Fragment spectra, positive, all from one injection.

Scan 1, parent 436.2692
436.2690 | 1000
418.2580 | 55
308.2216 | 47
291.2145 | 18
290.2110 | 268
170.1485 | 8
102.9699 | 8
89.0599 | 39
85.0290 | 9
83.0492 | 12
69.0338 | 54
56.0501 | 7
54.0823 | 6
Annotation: Ion formula C24H38NO6+; adduct and structure open. tR 4.1 min.
Peak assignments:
436.2690 C24H38NO6+ precursor
418.2580 C24H36NO5+
308.2216 C18H30NO3+
290.2110 C18H28NO2+
83.0492 C5H7O+
69.0338 C4H5O+

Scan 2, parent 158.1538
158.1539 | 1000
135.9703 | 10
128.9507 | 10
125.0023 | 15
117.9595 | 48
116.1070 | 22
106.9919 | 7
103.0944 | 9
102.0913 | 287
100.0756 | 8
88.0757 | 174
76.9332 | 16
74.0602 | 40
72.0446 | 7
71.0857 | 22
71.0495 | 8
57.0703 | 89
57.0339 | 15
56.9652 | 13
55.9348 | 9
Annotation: Ion C9H20NO+, likely [M+H]+ of C9H19NO; structure open. tR 4.6 min.
Peak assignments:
158.1539 C9H20NO+ precursor
116.1070 C6H14NO+
102.0913 C5H12NO+
88.0757 C4H10NO+
74.0602 C3H8NO+
71.0857 C5H11+
57.0703 C4H9+
57.0339 C3H5O+

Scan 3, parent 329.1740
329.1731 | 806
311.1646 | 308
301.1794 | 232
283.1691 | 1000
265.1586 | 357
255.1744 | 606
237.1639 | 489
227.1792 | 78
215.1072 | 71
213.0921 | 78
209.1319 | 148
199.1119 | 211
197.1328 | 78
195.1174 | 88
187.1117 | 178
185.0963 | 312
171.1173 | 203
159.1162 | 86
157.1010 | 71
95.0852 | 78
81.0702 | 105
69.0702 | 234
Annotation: Ion formula C20H25O4+; adduct and structure open. tR 4.8 min.
Peak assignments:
329.1731 C20H25O4+ precursor
311.1646 C20H23O3+
301.1794 C19H25O3+
283.1691 C19H23O2+
265.1586 C19H21O+
255.1744 C18H23O+
237.1639 C18H21+
227.1792 C17H23+
215.1072 C14H15O2+
209.1319 C16H17+
199.1119 C14H15O+
197.1328 C15H17+
195.1174 C15H15+
187.1117 C13H15O+
185.0963 C13H13O+
171.1173 C13H15+
159.1162 C12H15+
157.1010 C12H13+
95.0852 C7H11+
81.0702 C6H9+
69.0702 C5H9+

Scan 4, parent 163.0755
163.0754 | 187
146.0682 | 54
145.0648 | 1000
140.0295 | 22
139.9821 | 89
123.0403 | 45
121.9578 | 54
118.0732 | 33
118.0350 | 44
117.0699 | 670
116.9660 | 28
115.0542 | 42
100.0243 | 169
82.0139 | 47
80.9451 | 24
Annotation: Ion formula C10H11O2+; adduct and structure open. Possibly formed in the source. tR 4.0 min.
Peak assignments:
163.0754 C10H11O2+ precursor
145.0648 C10H9O+
117.0699 C9H9+
115.0542 C9H7+

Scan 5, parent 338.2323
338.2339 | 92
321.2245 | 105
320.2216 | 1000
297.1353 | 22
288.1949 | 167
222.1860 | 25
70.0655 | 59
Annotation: Ion C19H32NO4+, likely [M+H]+ of C19H31NO4; structure open. tR 4.2 min.
Peak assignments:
338.2339 C19H32NO4+ precursor
320.2216 C19H30NO3+
288.1949 C18H26NO2+
70.0655 C4H8N+
Candidates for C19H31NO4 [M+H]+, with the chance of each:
CCCCCC(O)C=Cc1ocnc1CCCCCCC(=O)OC (0.48)
COC1CCC2CC3N(C)CCC4(C(C)C(=O)CCC34O)C2C1O (0.03)
something else (0.49)

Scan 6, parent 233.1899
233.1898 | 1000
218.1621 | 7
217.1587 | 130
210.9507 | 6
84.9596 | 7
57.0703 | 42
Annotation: Ion formula C16H25O+; adduct and structure open. Possibly formed in the source. tR 4.3 min.
Peak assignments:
233.1898 C16H25O+ precursor
217.1587 C15H21O+
57.0703 C4H9+

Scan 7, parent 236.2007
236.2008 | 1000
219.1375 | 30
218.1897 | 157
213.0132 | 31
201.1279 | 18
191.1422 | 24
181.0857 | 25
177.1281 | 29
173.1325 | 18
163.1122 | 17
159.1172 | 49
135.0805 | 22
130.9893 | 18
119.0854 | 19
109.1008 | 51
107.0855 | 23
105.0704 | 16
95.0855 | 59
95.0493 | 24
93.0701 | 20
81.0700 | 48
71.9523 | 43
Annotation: Ion formula C15H26NO+; adduct and structure open. tR 4.4 min.
Peak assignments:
236.2008 C15H26NO+ precursor
218.1897 C15H24N+
191.1422 C13H19O+
177.1281 C12H17O+
173.1325 C13H17+
163.1122 C11H15O+
159.1172 C12H15+
135.0805 C9H11O+
119.0854 C9H11+
109.1008 C8H13+
107.0855 C8H11+
105.0704 C8H9+
95.0855 C7H11+
95.0493 C6H7O+
93.0701 C7H9+
81.0700 C6H9+

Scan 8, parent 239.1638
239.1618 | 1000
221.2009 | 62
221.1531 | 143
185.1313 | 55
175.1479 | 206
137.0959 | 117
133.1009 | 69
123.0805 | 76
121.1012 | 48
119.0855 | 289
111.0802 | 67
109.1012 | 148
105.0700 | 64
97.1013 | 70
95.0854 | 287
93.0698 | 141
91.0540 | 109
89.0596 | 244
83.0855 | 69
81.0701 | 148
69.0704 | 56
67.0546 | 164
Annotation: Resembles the [M+H-H2O]+ spectrum of FA 13:1;O2 (m/z 227.1642); the precursor differs by +C. That gives C14H23O3+. The link is tentative. tR 4.1 min.
Peak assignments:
239.1618 C14H23O3+ precursor
175.1479 C13H19+
137.0959 C9H13O+
133.1009 C10H13+
123.0805 C8H11O+
121.1012 C9H13+
119.0855 C9H11+
111.0802 C7H11O+
109.1012 C8H13+
105.0700 C8H9+
97.1013 C7H13+
95.0854 C7H11+
93.0698 C7H9+
91.0540 C7H7+
83.0855 C6H11+
81.0701 C6H9+
69.0704 C5H9+
67.0546 C5H7+

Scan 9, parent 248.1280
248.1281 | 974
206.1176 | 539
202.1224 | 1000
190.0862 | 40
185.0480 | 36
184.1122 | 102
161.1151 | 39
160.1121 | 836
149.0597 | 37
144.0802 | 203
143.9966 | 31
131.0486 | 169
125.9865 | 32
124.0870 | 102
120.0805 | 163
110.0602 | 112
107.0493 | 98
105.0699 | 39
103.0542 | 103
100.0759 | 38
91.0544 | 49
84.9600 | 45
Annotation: Ion C14H18NO3+, likely [M+H]+ of C14H17NO3; structure open. Class: Carboxylic acids and derivatives. tR 4.0 min.
Peak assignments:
248.1281 C14H18NO3+ precursor
206.1176 C12H16NO2+
202.1224 C13H16NO+
184.1122 C13H14N+
160.1121 C11H14N+
144.0802 C10H10N+
131.0486 C9H7O+
120.0805 C8H10N+
110.0602 C6H8NO+
107.0493 C7H7O+
103.0542 C8H7+
91.0544 C7H7+
Candidates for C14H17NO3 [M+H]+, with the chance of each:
2-(4-oxopent-2-en-2-ylamino)-3-phenylpropanoic acid, CC(=O)C=C(C)NC(Cc1ccccc1)C(=O)O (0.44)
something else (0.56)

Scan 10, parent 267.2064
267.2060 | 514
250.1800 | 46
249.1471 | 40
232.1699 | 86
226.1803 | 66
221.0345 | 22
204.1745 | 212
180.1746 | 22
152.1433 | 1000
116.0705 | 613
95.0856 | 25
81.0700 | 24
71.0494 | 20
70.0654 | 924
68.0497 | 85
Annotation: Ion formula C15H27N2O2+; adduct and structure open. Class: Carboxylic acids and derivatives. tR 4.3 min.
Peak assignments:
267.2060 C15H27N2O2+ precursor
250.1800 C15H24NO2+
232.1699 C15H22NO+
226.1803 C13H24NO2+
204.1745 C14H22N+
152.1433 C10H18N+
116.0705 C5H10NO2+
70.0654 C4H8N+
68.0497 C4H6N+

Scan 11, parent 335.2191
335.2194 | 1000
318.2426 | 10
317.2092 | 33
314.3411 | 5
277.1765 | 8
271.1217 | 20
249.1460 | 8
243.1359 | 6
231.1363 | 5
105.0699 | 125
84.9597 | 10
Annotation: Ion C18H32NaO4+, likely [M+Na]+ of C18H32O4; structure open. tR 4.8 min.
Peak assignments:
335.2194 C18H32NaO4+ precursor
317.2092 C18H30NaO3+
277.1765 C15H26NaO3+
249.1460 C13H22NaO3+
231.1363 C13H20NaO2+
105.0699 C8H9+

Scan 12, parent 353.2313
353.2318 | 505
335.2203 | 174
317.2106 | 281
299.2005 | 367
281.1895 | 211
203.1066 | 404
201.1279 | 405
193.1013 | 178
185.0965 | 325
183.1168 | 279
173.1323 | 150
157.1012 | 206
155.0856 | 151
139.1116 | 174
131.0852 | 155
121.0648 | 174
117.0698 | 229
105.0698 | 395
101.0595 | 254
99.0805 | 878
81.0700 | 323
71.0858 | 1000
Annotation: Ion C20H33O5+, likely [M+H]+ of C20H32O5; structure open. tR 4.3 min.
Peak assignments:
353.2318 C20H33O5+ precursor
335.2203 C20H31O4+
317.2106 C20H29O3+
299.2005 C20H27O2+
281.1895 C20H25O+
193.1013 C15H13+
185.0965 C13H13O+
183.1168 C14H15+
173.1323 C13H17+
157.1012 C12H13+
155.0856 C12H11+
139.1116 C9H15O+
131.0852 C10H11+
121.0648 C8H9O+
117.0698 C9H9+
105.0698 C8H9+
101.0595 C5H9O2+
99.0805 C6H11O+
81.0700 C6H9+
71.0858 C5H11+
Candidates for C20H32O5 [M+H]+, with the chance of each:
13,14-dihydro-15-keto Prostaglandin E2, CCCCCC(=O)CCC1C(O)CC(=O)C1CC=CCCCC(=O)O (0.30)
something else (0.70)

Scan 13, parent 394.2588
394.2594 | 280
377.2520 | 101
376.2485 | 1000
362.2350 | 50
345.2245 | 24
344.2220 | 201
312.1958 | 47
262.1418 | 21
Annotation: Ion C22H36NO5+, likely [M+H]+ of C22H35NO5; structure open. Class: Prenol lipids. tR 4.5 min.
Peak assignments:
394.2594 C22H36NO5+ precursor
376.2485 C22H34NO4+
344.2220 C21H30NO3+
312.1958 C20H26NO2+

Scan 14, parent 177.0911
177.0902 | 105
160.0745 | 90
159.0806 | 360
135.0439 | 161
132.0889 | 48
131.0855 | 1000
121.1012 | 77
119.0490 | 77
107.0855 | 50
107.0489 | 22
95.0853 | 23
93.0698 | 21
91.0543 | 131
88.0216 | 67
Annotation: Ion formula C11H13O2+; adduct and structure open. tR 4.8 min.
Peak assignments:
177.0902 C11H13O2+ precursor
159.0806 C11H11O+
135.0439 C8H7O2+
131.0855 C10H11+
121.1012 C9H13+
119.0490 C8H7O+
107.0855 C8H11+
91.0543 C7H7+

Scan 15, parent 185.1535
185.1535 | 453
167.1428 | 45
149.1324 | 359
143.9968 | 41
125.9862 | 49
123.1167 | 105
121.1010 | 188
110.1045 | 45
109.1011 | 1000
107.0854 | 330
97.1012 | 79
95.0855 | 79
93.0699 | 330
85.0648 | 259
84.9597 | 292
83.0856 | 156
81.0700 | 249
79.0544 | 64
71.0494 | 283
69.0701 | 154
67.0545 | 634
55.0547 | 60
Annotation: Ion formula C11H21O2+; adduct and structure open. tR 4.4 min.
Peak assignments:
185.1535 C11H21O2+ precursor
167.1428 C11H19O+
149.1324 C11H17+
123.1167 C9H15+
121.1010 C9H13+
109.1011 C8H13+
107.0854 C8H11+
97.1012 C7H13+
95.0855 C7H11+
93.0699 C7H9+
85.0648 C5H9O+
83.0856 C6H11+
81.0700 C6H9+
79.0544 C6H7+
71.0494 C4H7O+
69.0701 C5H9+
67.0545 C5H7+
55.0547 C4H7+
Candidates, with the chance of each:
undecane-2,10-dione, CC(=O)CCCCCCCC(C)=O as [M+H]+ (0.11)
4,6-dihydroxy-9-methyldecan-2-one, CC(=O)CC(O)CC(O)CCC(C)C as [M+H-H2O]+ (0.04)
something else (0.85)

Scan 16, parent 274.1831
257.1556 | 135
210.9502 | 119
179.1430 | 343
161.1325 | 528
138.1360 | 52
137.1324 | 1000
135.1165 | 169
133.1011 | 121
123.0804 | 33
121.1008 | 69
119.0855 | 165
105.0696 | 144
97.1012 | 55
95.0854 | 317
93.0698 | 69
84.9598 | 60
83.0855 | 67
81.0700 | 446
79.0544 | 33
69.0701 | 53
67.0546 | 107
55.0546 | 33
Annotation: Ion formula C14H28NO2S+; adduct and structure open. tR 4.6 min.
Peak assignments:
179.1430 C12H19O+
161.1325 C12H17+
137.1324 C10H17+
135.1165 C10H15+
133.1011 C10H13+
121.1008 C9H13+
119.0855 C9H11+
105.0696 C8H9+
97.1012 C7H13+
95.0854 C7H11+
93.0698 C7H9+
83.0855 C6H11+
81.0700 C6H9+
69.0701 C5H9+
67.0546 C5H7+

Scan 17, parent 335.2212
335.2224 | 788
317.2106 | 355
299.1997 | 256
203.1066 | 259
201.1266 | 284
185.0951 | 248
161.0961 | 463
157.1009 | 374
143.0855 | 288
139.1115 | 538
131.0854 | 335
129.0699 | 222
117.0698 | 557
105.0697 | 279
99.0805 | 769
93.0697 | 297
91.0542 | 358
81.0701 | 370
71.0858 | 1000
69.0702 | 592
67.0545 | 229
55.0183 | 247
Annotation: Ion formula C20H31O4+; adduct and structure open. tR 4.2 min.
Peak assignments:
335.2224 C20H31O4+ precursor
317.2106 C20H29O3+
299.1997 C20H27O2+
203.1066 C13H15O2+
201.1266 C14H17O+
161.0961 C11H13O+
157.1009 C12H13+
143.0855 C11H11+
139.1115 C9H15O+
131.0854 C10H11+
129.0699 C10H9+
117.0698 C9H9+
105.0697 C8H9+
99.0805 C6H11O+
93.0697 C7H9+
91.0542 C7H7+
81.0701 C6H9+
71.0858 C5H11+
69.0702 C5H9+
67.0545 C5H7+
55.0183 C3H3O+

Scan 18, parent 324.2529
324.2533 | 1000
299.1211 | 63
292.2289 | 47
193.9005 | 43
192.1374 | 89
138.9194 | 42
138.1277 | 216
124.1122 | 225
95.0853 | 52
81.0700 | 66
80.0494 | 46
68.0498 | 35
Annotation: Ion formula C19H34NO3+; adduct and structure open. tR 4.2 min.
Peak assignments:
324.2533 C19H34NO3+ precursor
192.1374 C12H18NO+
138.1277 C9H16N+
124.1122 C8H14N+
95.0853 C7H11+
81.0700 C6H9+
80.0494 C5H6N+
68.0498 C4H6N+
Candidates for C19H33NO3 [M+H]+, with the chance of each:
CCCC1OC(=O)C=C(N2CCCC2C(CC)(CC)OC)C1C (0.09)
CCC(O)C(C)=CCC(C)C=C1CN2CCCC2C(C)(O)C1O (0.08)
CCC(CC)(OC)C1CCCN1C1=CC(=O)OC(C(C)C)C1C (0.07)
something else (0.76)

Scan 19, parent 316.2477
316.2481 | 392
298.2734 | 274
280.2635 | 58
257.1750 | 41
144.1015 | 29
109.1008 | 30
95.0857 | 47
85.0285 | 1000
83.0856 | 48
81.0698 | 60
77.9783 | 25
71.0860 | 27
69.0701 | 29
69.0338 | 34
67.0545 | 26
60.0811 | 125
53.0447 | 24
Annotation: Lipid: CAR 10:0 (C17H33NO4, [M+H]+). tR 4.7 min.
Peak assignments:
316.2481 C17H34NO4+ precursor
257.1750 C14H25O4+
95.0857 C7H11+
85.0285 C4H5O2+
83.0856 C6H11+
81.0698 C6H9+
60.0811 C3H10N+

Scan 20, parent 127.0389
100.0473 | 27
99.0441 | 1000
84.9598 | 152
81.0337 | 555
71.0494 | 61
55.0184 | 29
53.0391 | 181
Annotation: Ion formula C6H7O3+; adduct and structure open. tR 4.4 min.
Peak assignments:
99.0441 C5H7O2+
81.0337 C5H5O+
71.0494 C4H7O+
53.0391 C4H5+

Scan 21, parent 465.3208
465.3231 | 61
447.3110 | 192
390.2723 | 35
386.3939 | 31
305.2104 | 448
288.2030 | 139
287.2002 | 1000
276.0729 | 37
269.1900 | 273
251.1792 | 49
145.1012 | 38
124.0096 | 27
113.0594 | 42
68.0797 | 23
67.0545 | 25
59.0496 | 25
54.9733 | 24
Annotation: Ion C27H45O6+, likely [M+H]+ of C27H44O6; structure open. Class: Steroids and steroid derivatives. tR 4.3 min.
Peak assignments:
465.3231 C27H45O6+ precursor
447.3110 C27H43O5+
305.2104 C19H29O3+
287.2002 C19H27O2+
251.1792 C19H23+
113.0594 C6H9O2+
Candidates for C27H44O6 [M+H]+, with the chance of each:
atroviolacegenin, CC1C2C(CC3C4CC(O)C5CC(O)C(O)CC5(C)C4CCC32C)OC12CCC(CO)CO2 (0.17)
something else (0.83)

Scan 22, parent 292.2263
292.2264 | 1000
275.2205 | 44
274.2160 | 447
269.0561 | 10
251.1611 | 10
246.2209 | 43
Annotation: Ion C18H30NO2+, likely [M+H]+ of C18H29NO2; structure open. tR 4.1 min.
Peak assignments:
292.2264 C18H30NO2+ precursor
274.2160 C18H28NO+
246.2209 C17H28N+

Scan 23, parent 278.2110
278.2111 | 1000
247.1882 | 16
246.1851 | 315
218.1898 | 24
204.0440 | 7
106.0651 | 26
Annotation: Ion C17H28NO2+, likely [M+H]+ of C17H27NO2; structure open. tR 4.1 min.
Peak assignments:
278.2111 C17H28NO2+ precursor
246.1851 C16H24NO+
218.1898 C15H24N+
106.0651 C7H8N+

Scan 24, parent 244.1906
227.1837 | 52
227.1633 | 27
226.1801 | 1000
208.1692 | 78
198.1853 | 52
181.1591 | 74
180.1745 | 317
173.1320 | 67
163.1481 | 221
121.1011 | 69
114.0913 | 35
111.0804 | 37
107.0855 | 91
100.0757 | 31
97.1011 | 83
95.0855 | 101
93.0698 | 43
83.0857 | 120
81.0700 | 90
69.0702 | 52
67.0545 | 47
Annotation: Ion C13H26NO3+, likely [M+H]+ of C13H25NO3; structure open. Class: Fatty Acyls. tR 4.3 min.
Peak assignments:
226.1801 C13H24NO2+
208.1692 C13H22NO+
198.1853 C12H24NO+
181.1591 C12H21O+
180.1745 C12H22N+
173.1320 C13H17+
163.1481 C12H19+
121.1011 C9H13+
107.0855 C8H11+
97.1011 C7H13+
95.0855 C7H11+
93.0698 C7H9+
83.0857 C6H11+
81.0700 C6H9+
69.0702 C5H9+
67.0545 C5H7+
Candidates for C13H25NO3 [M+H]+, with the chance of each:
13-amino-13-oxotridecanoic acid, NC(=O)CCCCCCCCCCCC(=O)O (in silico) (0.21)
something else (0.79)

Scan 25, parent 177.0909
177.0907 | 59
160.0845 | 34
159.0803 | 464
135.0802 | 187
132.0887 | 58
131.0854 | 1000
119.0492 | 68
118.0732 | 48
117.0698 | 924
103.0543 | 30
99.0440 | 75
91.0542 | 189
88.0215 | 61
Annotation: Ion formula C11H13O2+; adduct and structure open. tR 4.2 min.
Peak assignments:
177.0907 C11H13O2+ precursor
159.0803 C11H11O+
135.0802 C9H11O+
131.0854 C10H11+
119.0492 C8H7O+
117.0698 C9H9+
99.0440 C5H7O2+
91.0542 C7H7+

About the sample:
Organism or sample type: Mus musculus
Acquired on: Q Exactive
Extract: methanol-water (4:1)
Method: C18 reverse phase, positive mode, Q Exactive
Health: healthy
Treatment: control (no sleep deprivation)
Material: serum
Strain: C57BL/6N
Project: ONR Primary - plasma
